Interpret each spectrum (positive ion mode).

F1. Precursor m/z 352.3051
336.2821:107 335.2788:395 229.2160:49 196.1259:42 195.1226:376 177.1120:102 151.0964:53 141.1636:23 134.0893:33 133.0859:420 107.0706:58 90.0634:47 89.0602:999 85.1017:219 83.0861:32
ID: Ion C18H42NO5+, likely [M+NH4]+ of C18H38O5; structure open. Class: Organooxygen compounds. (p = 0.99). RT 316 s.
Structure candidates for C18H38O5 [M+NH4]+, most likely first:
- 37% 2-[2-[2-(2-decoxyethoxy)ethoxy]ethoxy]ethanol, CCCCCCCCCCOCCOCCOCCOCCO
- 5% 2-[2-[2-[2-(8-methylnonoxy)ethoxy]ethoxy]ethoxy]ethanol, CC(C)CCCCCCCOCCOCCOCCOCCO
- 58% none of these

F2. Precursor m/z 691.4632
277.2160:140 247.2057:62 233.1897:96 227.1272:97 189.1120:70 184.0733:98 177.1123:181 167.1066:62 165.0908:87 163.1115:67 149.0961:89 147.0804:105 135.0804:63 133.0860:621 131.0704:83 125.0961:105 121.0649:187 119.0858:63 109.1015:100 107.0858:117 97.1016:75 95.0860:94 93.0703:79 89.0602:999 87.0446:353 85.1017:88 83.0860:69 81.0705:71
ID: Ion C36H67O12+, likely [M+H]+ of C36H66O12; structure open. (p = 0.95). RT 316 s.
Structure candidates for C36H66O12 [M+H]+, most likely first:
- 22% CCCCCCCCc1ccc(OCCOCCOCCOCCOCCOCCOCCOCCOCCOCCOCCO)cc1
- 16% Octoxynol-11, CC(C)(C)CC(C)(C)c1ccc(OCCOCCOCCOCCOCCOCCOCCOCCOCCOCCOCCO)cc1
- 62% none of these

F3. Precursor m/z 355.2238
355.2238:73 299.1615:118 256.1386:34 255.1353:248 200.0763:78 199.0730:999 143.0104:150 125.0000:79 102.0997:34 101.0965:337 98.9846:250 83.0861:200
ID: Ion C16H36O6P+, likely [M+H]+ of C16H35O6P; structure open. Class: Organic phosphoric acids and derivatives. (p = 0.99). RT 318 s.
Structure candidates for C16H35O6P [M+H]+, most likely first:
- 22% CCCCOCCOP(=O)(OCCCC)OCCOCCCC (in silico)
- 78% none of these

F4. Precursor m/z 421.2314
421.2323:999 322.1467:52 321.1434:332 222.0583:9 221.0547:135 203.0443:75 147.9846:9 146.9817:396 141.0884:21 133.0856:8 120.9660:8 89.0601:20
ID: Ion formula C18H39NaO7P+; adduct and structure open. Class: Organic phosphoric acids and derivatives. (p = 1.00). RT 319 s.

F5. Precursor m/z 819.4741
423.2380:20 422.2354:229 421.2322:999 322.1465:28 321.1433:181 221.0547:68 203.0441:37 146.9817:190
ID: Ion formula C36H78NaO14P2+; adduct and structure open. Class: Organic phosphoric acids and derivatives. (p = 0.99). RT 320 s.

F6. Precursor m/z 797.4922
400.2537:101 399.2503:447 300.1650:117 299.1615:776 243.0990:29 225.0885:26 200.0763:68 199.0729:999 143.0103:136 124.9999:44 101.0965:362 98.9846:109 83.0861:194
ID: Ion formula C36H79O14P2+; adduct and structure open. (p = 0.93). RT 320 s.
Structure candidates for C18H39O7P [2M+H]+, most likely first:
- 30% Tri(butoxyethyl)phosphate, CCCCOCCOP(=O)(OCCOCCCC)OCCOCCCC
- 70% none of these

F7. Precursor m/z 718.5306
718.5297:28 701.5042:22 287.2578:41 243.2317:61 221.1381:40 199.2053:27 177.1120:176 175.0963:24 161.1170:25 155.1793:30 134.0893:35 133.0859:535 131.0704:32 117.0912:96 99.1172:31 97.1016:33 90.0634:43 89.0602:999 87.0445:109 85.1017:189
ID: Ion C35H76NO13+, likely [M+NH4]+ of C35H72O13; structure open. Class: Organooxygen compounds. (p = 0.97). RT 320 s.
Structure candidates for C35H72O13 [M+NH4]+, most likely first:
- 48% CCCCCCCCCCCOCCOCCOCCOCCOCCOCCOCCOCCOCCOCCOCCOCCO
- 52% none of these

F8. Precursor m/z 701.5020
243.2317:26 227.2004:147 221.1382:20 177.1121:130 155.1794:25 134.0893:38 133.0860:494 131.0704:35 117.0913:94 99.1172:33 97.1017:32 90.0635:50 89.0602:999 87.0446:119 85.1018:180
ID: Ion formula C35H73O13+; adduct and structure open. Class: Organooxygen compounds. (p = 0.99). RT 321 s.

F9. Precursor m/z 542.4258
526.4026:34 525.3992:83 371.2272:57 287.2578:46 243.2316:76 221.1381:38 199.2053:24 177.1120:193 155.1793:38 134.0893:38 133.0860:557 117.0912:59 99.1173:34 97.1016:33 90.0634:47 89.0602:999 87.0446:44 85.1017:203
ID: Level 3: related to the [M+NH4]+ ion of Polidocanol, CCCCCCCCCCCCOCCOCCOCCOCCOCCOCCOCCOCCOCCO, with -C3H6O (-58.0419 Da). Likely C27H56O9, observed as [M+NH4]+. Treat the relationship as a lead only. RT 322 s.

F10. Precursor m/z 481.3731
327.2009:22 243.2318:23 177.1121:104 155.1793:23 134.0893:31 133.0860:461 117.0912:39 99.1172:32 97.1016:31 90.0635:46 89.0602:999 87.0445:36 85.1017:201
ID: Ion formula C25H53O8+; adduct and structure open. Class: Organooxygen compounds. (p = 0.93). RT 323 s.

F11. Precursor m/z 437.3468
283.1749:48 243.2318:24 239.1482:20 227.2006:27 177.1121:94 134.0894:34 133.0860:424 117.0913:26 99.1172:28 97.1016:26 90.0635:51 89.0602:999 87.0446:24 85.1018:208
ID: Ion C23H49O7+, likely [M+H]+ of C23H48O7; structure open. Class: Organooxygen compounds. (p = 0.99). RT 324 s.
Structure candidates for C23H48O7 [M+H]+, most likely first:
- 47% CCCCCCCCCCCOCCOCCOCCOCCOCCOCCO
- 53% none of these

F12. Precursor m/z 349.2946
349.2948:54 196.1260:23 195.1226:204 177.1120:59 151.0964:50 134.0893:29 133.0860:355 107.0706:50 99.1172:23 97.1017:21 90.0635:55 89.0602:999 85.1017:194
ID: Ion formula C19H41O5+; adduct and structure open. Class: Organooxygen compounds. (p = 1.00). RT 325 s.

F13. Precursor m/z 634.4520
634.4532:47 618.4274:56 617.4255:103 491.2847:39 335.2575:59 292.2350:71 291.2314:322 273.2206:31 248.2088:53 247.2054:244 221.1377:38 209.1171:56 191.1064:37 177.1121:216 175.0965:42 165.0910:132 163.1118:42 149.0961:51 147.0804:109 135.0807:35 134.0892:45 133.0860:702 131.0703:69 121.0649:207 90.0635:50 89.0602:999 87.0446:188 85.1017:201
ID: Neutral formula C33H60O10 ([M+NH4]+); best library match Nonoxynol-9, SMILES C(COCCOCCOCCOCCO)OCCOCCOCCOCCOc1ccc(CCCCCCCCC)cc1. RT 325 s.

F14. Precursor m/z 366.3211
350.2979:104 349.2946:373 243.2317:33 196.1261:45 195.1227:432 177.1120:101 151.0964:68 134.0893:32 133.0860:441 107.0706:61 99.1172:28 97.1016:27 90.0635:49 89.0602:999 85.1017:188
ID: Ion C19H44NO5+, likely [M+NH4]+ of C19H40O5; structure open. Class: Organooxygen compounds. (p = 0.99). RT 326 s.
Structure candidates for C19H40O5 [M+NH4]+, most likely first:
- 49% 2-[2-[2-(2-undecoxyethoxy)ethoxy]ethoxy]ethanol, CCCCCCCCCCCOCCOCCOCCOCCO
- 51% none of these

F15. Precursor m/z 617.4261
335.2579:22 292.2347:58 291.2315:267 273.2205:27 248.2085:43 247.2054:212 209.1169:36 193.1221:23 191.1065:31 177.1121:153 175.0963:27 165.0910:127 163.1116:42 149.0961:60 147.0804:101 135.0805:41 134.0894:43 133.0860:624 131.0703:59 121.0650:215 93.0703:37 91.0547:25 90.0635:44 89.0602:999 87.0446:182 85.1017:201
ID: Nonoxynol-9, CCCCCCCCCc1ccc(OCCOCCOCCOCCOCCOCCOCCOCCOCCO)cc1 or a close isomer (C33H60O10, [M+H]+). Class: Phenol ethers. (p = 0.91). RT 326 s.
Structure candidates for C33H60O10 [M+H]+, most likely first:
- 38% Nonoxynol-9, CCCCCCCCCc1ccc(OCCOCCOCCOCCOCCOCCOCCOCCOCCO)cc1
- 13% CCC(C)CC(C)(CC)c1ccc(OCCOCCOCCOCCOCCOCCOCCOCCOCCO)cc1
- 9% CCC(C)CCC(CC)c1ccc(OCCOCCOCCOCCOCCOCCOCCOCCOCCO)cc1
- 6% CCCCCCC(C)(C)c1ccc(OCCOCCOCCOCCOCCOCCOCCOCCOCCO)cc1
- 34% none of these

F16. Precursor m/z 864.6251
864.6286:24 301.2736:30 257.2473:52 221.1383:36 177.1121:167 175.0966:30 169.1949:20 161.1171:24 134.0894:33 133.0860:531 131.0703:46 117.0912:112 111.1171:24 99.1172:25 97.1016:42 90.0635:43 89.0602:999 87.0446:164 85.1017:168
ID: Ion C42H90NO16+, likely [M+NH4]+ of C42H86O16; structure open. (p = 0.92). RT 327 s.
Structure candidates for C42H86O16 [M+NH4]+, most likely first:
- 30% CCCCCCCCCCCCOCCOCCOCCOCCOCCOCCOCCOCCOCCOCCOCCOCCOCCOCCOCCO
- 70% none of these

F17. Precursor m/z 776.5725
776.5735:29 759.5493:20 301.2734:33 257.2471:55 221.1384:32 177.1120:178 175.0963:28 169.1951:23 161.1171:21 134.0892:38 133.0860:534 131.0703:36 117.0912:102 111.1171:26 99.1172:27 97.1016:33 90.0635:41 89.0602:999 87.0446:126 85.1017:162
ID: Ion C38H82NO14+, likely [M+NH4]+ of C38H78O14; structure open. Class: Organooxygen compounds. (p = 0.91). RT 327 s.
Structure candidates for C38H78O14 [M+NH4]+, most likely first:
- 30% CCCCCCCCCCCCOCCOCCOCCOCCOCCOCCOCCOCCOCCOCCOCCOCCOCCO
- 70% none of these

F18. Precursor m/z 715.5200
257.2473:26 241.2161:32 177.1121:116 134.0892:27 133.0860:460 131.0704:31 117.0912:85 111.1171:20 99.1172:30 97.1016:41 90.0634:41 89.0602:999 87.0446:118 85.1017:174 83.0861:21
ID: Ion formula C36H75O13+; adduct and structure open. Class: Organooxygen compounds. (p = 0.98). RT 328 s.

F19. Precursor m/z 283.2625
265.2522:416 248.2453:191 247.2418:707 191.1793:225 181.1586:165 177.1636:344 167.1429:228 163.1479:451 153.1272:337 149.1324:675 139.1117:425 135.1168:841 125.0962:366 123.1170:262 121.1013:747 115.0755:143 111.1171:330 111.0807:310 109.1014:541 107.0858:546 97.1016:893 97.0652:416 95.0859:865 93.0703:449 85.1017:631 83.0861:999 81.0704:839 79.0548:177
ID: Ion formula C18H35O2+; adduct and structure open. (p = 1.00). RT 329 s.

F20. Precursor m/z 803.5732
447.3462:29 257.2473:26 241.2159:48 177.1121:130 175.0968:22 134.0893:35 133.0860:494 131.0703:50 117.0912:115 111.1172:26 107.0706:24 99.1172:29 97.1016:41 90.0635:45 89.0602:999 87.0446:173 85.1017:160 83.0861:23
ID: Ion formula C40H83O15+; adduct and structure open. Class: Organooxygen compounds. (p = 0.92). RT 329 s.

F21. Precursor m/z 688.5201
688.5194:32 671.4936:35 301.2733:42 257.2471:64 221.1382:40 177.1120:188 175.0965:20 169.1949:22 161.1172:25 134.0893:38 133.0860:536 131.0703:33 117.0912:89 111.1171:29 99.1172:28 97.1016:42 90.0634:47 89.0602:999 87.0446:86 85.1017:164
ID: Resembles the [M+NH4]+ spectrum of Polidocanol (CCCCCCCCCCCCOCCOCCOCCOCCOCCOCCOCCOCCOCCO, m/z 600.4681); the precursor differs by +C4H8O2. Ion C34H74NO12+, neutral C34H70O12. The link is tentative. RT 329 s.

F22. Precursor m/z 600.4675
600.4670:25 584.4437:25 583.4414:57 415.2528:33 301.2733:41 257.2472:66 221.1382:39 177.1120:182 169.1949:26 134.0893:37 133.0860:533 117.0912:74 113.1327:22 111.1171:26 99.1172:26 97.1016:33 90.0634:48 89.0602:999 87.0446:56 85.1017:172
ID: Ion C30H66NO10+, likely [M+NH4]+ of C30H62O10; structure open. Class: Organooxygen compounds. (p = 0.96). RT 330 s.
Structure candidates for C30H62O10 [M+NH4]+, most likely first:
- 51% CCCCCCCCCCOCC(C)OCC(C)OCCOCCOCCOCCOCCOCCOCCO
- 3% Polidocanol, CCCCCCCCCCCCOCCOCCOCCOCCOCCOCCOCCOCCOCCO
- 46% none of these

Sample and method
Study organism: Homo sapiens
Instrument: Q Exactive
Preparation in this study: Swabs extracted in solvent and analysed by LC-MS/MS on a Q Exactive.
Material: car surface swab
Area: passenger
Study: MS Group 3 through 3
